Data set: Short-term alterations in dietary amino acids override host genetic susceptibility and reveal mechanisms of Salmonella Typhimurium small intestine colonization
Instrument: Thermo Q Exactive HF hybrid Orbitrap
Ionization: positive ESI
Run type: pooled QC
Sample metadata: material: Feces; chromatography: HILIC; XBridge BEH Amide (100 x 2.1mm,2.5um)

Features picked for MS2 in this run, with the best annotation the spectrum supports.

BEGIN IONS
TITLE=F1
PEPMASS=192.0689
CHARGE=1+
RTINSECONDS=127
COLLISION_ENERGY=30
104.053 999 C4H10NS+
144.066 902 C6H10NO3+
98.060 567 C5H8NO+
150.058 554 C5H12NO2S+
56.050 399 C3H6N+
133.032 333 C5H9O2S+
146.064 211 C6H12NOS+
61.011 208 C2H5S+
146.096 68
102.055 52 C4H8NO2+
134.096 43
164.071 25
192.066 20
132.011 20
73.972 18
148.112 17
END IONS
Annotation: Level 2: N-acetyl-dl-methionine | C7H13NO3S | [M+H]+ | CSCCC(NC(C)=O)C(=O)O Alternative with the same formula: CCCC(=O)NC(CS)C(=O)O.

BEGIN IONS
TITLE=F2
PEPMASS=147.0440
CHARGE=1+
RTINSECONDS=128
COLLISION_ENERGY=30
119.049 999 C8H7O+
147.044 732 precursor
91.055 388 C7H7+
123.964 56
105.954 13
64.927 11
END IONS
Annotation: Composition C9H7O2+; not identified further. May be an in-source fragment.

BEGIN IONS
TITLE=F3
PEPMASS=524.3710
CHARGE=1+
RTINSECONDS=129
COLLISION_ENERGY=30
184.073 999 C5H15NO4P+
104.107 793 C5H14NO+
524.371 587 precursor
86.097 193 C5H12N+
506.361 120 C26H53NO6P+
125.000 74 C2H6O4P+
60.081 71 C3H10N+
341.307 21
57.070 15
208.176 11
71.073 11
258.111 11
END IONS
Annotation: lysophosphatidylcholine; LPC 18:0; C26H54NO7P; [M+H]+.

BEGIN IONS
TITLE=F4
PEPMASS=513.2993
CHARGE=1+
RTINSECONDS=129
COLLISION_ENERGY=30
478.263 999 C26H40NO5S+
496.273 268 C26H42NO6S+
353.248 247
126.022 228 C2H8NO3S+
335.237 207
460.252 195 C26H38NO4S+
317.227 63 C24H29+
211.149 53 C16H19+
177.127 51 C12H17O+
208.064 46 C7H14NO4S+
97.065 45 C6H9O+
341.305 45 C21H41O3+
159.117 34
371.258 33
175.112 30
225.164 29
157.102 28
229.158 26
121.101 24
171.117 22
215.144 21
149.133 21
END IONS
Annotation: C26H45N2O6S+; most likely C26H41NO6S as [M+NH4]+. No structure assigned. Likely class: Steroids and steroid derivatives.
Structure candidates for C26H41NO6S [M+NH4]+, most likely first: 0.10 CC(CCC(=O)NCCS(=O)(=O)O)C1CCC2C3C(O)CC4=CC(=O)CCC4(C)C3CCC12C; 0.90 other

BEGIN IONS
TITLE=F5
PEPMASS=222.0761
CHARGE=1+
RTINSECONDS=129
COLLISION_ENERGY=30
147.044 999 C9H7O2+
119.049 47 C8H7O+
134.060 33
204.078 31
END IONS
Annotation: Composition C11H12NO4+; not identified further.

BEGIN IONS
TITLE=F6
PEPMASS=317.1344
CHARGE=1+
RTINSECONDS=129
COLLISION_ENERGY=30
148.060 999 C5H10NO4+
142.086 593 C7H12NO2+
102.055 439 C4H8NO2+
130.050 424 C5H8NO3+
72.081 325 C4H10N+
84.045 269 C4H6NO+
86.097 149 C5H12N+
87.100 43
124.076 34
170.081 32
114.091 25
204.142 21
152.071 20
299.127 18
88.040 18
214.108 17
203.139 16
241.250 15
256.049 15
96.081 15
244.106 15
299.165 13
END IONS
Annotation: C13H21N2O7+; most likely C13H20N2O7 as [M+H]+. No structure assigned. Likely class: Carboxylic acids and derivatives.
Structure candidates for C13H20N2O7 [M+H]+, most likely first: 0.12 CC(=O)C(=O)NC(C(=O)NC(CCC(=O)O)C(=O)O)C(C)C (in silico); 0.88 other

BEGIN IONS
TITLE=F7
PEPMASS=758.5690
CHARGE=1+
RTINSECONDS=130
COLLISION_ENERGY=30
184.073 999 C5H15NO4P+
86.097 105 C5H12N+
758.570 57 precursor
125.000 48 C2H6O4P+
60.081 24
END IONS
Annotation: Lipid PC 34:2 (C42H80NO8P, [M+H]+); chains and positions are not fixed.

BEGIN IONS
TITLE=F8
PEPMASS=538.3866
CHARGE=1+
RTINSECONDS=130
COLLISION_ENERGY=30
104.107 999 C5H14NO+
184.073 779 C5H15NO4P+
538.385 453 precursor
86.097 211 C5H12N+
125.000 87 C2H6O4P+
60.081 82 C3H10N+
520.380 79
264.269 43 C18H34N+
207.889 26
403.318 23
213.123 23
385.306 17
299.060 17
405.323 16
301.060 16
520.244 16
57.070 16
355.318 14
395.291 13
71.073 13
502.299 12
258.110 12
END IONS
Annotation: Fragments are those of a lysophosphatidylcholine. Mass fits LPC 19:0, C27H56NO7P, as [M+H]+.

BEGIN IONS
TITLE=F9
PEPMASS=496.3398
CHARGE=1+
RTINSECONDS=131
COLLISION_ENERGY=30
184.073 999 C5H15NO4P+
104.107 751 C5H14NO+
496.340 617 precursor
86.097 181 C5H12N+
478.329 119 C24H49NO6P+
125.000 66 C2H6O4P+
60.081 63 C3H10N+
126.022 43
313.273 26
353.247 20
478.260 17
335.236 17
460.251 16
57.070 15
258.111 13
208.173 13
END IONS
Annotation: Level 3: LPC 16:0 | C24H50NO7P | [M+H]+.

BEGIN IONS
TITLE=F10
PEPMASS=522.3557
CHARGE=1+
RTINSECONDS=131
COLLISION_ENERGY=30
184.073 999 C5H15NO4P+
104.107 799 C5H14NO+
522.355 628 precursor
86.097 199 C5H12N+
504.345 133 C26H51NO6P+
125.000 78 C2H6O4P+
60.081 63 C3H10N+
148.004 28
486.263 22
339.291 22
58.037 20
258.110 13
185.077 12
71.073 11
208.189 11
504.275 11
END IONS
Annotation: LPC 18:1, C26H52NO7P, [M+H]+; lysophosphatidylcholine by its class-specific fragments. Double-bond position and branching are not determined.

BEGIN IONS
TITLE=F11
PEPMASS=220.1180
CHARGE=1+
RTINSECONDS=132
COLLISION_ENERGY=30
90.055 999 C3H8NO2+
220.118 618 precursor
202.107 432 C9H16NO4+
184.097 273 C9H14NO3+
116.034 126 C4H6NO3+ (piece *C(=O)NCCC(=O)O)
124.076 113 C7H10NO+
98.024 98 C4H4NO2+
72.044 89 C3H6NO+
85.065 78 C5H9O+
142.086 67 C7H12NO2+
103.075 61 C5H11O2+ (piece *C(O)C(C)(C)CO)
69.070 38 C5H9+
95.049 38 C6H7O+
57.070 37 C4H9+
59.049 32 C3H7O+
174.112 30 C8H16NO3+
166.087 24 C9H12NO2+
73.028 23 C3H5O2+
208.173 23
70.029 21 C3H4NO+
86.097 21 C5H12N+
100.039 21 C4H6NO2+
END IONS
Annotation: [M+H]+, C9H17NO5, CC(C)(CO)C(O)C(=O)NCCC(=O)O, pantothenic acid [level 2]

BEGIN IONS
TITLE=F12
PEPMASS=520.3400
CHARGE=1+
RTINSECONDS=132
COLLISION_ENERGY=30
184.073 999 C5H15NO4P+
104.107 757 C5H14NO+
520.340 524 precursor
86.097 195 C5H12N+
502.329 110 C26H49NO6P+
125.000 77 C2H6O4P+
60.081 72 C3H10N+
148.004 16
467.282 14
95.086 14
81.070 13
337.275 13
71.073 11
END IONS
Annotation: Lipid: LPC 18:2 (C26H50NO7P, [M+H]+).

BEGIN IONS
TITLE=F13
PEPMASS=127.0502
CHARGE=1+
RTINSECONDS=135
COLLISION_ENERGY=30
127.050 999 precursor
110.024 345 C5H4NO2+
84.045 115 C4H6NO+
109.040 95 C5H5N2O+
82.029 38 C4H4NO+
56.050 28 C3H6N+
54.034 24 C3H4N+
81.045 15 C4H5N2+
END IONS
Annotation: [M+H]+, C5H6N2O2, Cc1cnc(O)nc1O, Thymine [level 2]

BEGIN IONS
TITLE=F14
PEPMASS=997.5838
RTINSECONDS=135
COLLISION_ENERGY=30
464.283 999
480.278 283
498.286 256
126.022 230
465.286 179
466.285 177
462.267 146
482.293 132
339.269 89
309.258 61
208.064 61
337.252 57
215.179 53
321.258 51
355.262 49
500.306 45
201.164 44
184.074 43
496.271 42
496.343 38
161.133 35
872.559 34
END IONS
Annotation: No annotation.

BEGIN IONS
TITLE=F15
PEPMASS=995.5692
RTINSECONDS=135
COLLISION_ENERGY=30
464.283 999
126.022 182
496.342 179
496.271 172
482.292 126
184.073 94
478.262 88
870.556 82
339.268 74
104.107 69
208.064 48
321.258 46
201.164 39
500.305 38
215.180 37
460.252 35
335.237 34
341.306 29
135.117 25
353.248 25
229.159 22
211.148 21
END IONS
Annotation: Not annotated.

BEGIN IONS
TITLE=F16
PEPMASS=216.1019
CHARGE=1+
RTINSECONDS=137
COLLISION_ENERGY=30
121.065 999 C8H9O+
216.101 320 precursor
96.045 253 C5H6NO+
93.070 43 C7H9+
155.126 26
152.070 15
198.149 14
173.136 11
69.070 10
END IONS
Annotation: Composition C13H14NO2+; not identified further.

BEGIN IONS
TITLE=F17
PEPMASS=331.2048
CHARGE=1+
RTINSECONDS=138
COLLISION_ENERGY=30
331.205 999 precursor
210.185 797 C13H24NO+
268.173 289 C15H26NOS+
314.178 212 C16H28NO3S+
286.184 110 C15H28NO2S+
251.146 85 C15H23OS+
97.011 77 C5H5S+
285.199 54 C15H29N2OS+
95.086 45 C7H11+
81.070 44 C6H9+
137.042 38 C8H9S+
225.131 35 C13H21OS+
76.022 32
173.132 30
132.012 25
109.101 23
240.177 21
83.086 19
107.086 19
87.027 18
234.185 18
151.058 17
END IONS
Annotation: Composition C16H31N2O3S+; not identified further.

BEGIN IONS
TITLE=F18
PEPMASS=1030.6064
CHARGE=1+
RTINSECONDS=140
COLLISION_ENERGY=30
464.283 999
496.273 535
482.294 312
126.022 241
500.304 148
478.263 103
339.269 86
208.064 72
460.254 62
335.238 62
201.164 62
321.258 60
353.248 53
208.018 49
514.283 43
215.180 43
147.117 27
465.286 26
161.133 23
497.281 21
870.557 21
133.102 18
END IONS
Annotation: Unknown.

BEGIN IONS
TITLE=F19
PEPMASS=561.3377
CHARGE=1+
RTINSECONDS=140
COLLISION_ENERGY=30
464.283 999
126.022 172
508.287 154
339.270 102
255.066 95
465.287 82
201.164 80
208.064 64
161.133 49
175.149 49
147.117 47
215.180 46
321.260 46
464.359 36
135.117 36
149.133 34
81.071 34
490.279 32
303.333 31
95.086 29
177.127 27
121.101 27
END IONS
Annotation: Not annotated.

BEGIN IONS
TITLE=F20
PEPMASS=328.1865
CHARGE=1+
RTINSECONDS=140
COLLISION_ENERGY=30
183.113 999 C9H15N2O2+
282.181 533 C14H24N3O3+
155.118 488 C8H15N2O+
115.050 246 C4H7N2O2+
211.108 150 C10H15N2O3+
141.102 116 C7H13N2O+
72.081 112 C4H10N+
328.188 88 precursor
169.097 77 C8H13N2O2+
138.092 72 C8H12NO+
86.097 56 C5H12N+
70.065 54 C4H8N+
116.071 52 C5H10NO2+
203.143 52 C14H19O+
310.177 47 C15H24N3O4+
69.070 41 C5H9+
208.239 33
197.092 32
99.056 26
161.133 25
112.112 23
70.029 21
END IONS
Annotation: Best ion formula, uncertain: C15H26N3O5+.

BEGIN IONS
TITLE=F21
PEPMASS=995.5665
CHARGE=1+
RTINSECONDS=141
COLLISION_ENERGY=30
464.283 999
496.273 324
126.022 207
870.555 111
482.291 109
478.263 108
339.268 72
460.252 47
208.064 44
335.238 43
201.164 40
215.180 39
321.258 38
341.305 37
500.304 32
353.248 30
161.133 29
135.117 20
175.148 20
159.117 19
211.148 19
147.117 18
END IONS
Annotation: No confident match or formula.

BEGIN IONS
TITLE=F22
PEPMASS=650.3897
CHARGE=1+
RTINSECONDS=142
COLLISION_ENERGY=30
439.321 999 C29H43O3+
177.164 377 C13H21+
457.331 292 C29H45O4+
421.311 195 C29H41O2+
203.180 139 C15H23+
189.164 138 C14H21+
393.315 131 C28H41O+
149.132 114 C11H17+
121.101 102 C9H13+
175.148 81 C13H19+
95.086 78 C7H11+
411.327 73 C28H43O2+
187.149 68 C14H19+
173.133 67 C13H17+
217.159 64 C15H21O+
245.154 60 C16H21O2+
109.101 59 C8H13+
203.144 57 C14H19O+
185.132 55 C14H17+
263.165 54
161.133 50 C12H17+
119.086 49 C9H11+
END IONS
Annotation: C35H56NO10+; most likely C35H52O10 as [M+NH4]+. No structure assigned.

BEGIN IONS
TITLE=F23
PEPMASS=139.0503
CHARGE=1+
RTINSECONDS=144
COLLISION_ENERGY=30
139.050 999 precursor
121.040 863 C6H5N2O+
95.061 164 C5H7N2+
93.045 112 C5H5N2+
97.040 17 C4H5N2O+
68.049 14 C4H6N+
END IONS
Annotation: [M+H]+ of Urocanic acid (C6H6N2O2); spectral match. O=C(O)C=Cc1c[nH]cn1

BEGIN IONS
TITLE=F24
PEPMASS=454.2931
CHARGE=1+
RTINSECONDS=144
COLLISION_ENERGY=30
313.274 999 C19H37O3+
282.280 235 C18H36NO+
62.060 183 C2H8NO+
57.070 97 C4H9+
104.107 80
393.240 72 C19H38O6P+
436.281 60
71.086 56 C5H11+
95.086 45 C7H11+
85.102 41 C6H13+
155.011 29
109.102 23
81.070 22
98.985 20
57.034 20
234.151 19
86.097 18
69.070 17
184.073 15
83.086 15
216.064 15
313.242 14
END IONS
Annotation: Level 3: LPE 16:0 | C21H44NO7P | [M+H]+.

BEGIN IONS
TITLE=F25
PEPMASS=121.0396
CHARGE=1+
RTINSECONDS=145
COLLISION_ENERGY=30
121.040 999 precursor
93.045 555 C5H5N2+
66.034 40 C4H4N+
93.070 15
65.039 12
105.070 9
91.054 8
79.054 7
END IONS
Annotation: Composition C6H5N2O+; not identified further.
